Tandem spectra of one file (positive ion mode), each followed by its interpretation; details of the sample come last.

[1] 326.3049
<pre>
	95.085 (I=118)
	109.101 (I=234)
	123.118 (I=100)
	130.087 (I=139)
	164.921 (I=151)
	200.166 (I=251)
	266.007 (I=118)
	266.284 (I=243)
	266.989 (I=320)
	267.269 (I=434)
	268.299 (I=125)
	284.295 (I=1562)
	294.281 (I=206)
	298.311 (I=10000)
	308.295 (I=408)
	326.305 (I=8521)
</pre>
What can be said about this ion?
Ion formula C20H40NO2+; adduct and structure open. Confidence 1.00. Observed at 1242 s.

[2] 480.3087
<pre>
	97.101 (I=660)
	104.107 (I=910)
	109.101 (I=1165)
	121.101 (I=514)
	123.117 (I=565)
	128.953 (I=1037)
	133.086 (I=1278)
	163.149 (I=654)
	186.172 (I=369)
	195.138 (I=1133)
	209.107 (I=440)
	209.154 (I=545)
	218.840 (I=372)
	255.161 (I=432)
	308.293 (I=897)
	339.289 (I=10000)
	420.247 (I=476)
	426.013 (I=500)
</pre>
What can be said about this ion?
[M+H]+ of LPE 18:1, C23H46NO7P (rule-based lipid annotation). Observed at 1243 s.

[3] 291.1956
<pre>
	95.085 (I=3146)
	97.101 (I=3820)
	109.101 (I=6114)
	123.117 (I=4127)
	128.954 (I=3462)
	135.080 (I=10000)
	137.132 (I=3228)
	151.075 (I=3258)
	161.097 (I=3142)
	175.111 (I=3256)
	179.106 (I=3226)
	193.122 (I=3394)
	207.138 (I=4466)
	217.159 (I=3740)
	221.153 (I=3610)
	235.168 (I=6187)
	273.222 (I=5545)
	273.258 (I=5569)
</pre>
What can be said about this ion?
Ion formula C18H27O3+; adduct and structure open. Confidence 0.97. Observed at 1251 s.

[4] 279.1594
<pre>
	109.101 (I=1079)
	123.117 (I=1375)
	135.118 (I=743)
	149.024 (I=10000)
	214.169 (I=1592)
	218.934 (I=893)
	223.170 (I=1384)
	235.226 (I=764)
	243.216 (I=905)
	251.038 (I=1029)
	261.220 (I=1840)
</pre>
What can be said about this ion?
C16H23O4+; most likely C16H22O4 as [M+H]+. No structure assigned. Class: Benzene and substituted derivatives. Confidence 0.98. Observed at 1248 s.
Possible structures for C16H22O4 [M+H]+ (probability): Dibutyl phthalate, CCCCOC(=O)c1ccccc1C(=O)OCCCC: 0.35 | something else: 0.65

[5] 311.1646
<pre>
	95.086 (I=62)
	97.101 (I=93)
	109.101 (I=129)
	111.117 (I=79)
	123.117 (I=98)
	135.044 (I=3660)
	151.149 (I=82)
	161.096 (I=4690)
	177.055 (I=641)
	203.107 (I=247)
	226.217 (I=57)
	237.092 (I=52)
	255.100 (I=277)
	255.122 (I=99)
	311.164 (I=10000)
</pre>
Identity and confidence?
Putatively Avobenzone (C20H22O3, [M+H]+): COc1ccc(C(=O)CC(=O)c2ccc(C(C)(C)C)cc2)cc1. Compound class: Linear 1,3-diarylpropanoids. Observed at 1265 s.

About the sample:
Species: Homo sapiens
MS platform: LTQ Orbitrap Velos
Run details: material: primary lung fibroblasts; time: 0 h; method: lipidomics LC-MS/MS, positive mode, HSS T3, LTQ Orbitrap Velos; treatment: icMERS-CoV infection
Dataset: Primary human fibroblasts lipidome response to an icMERS coronavirus
Repository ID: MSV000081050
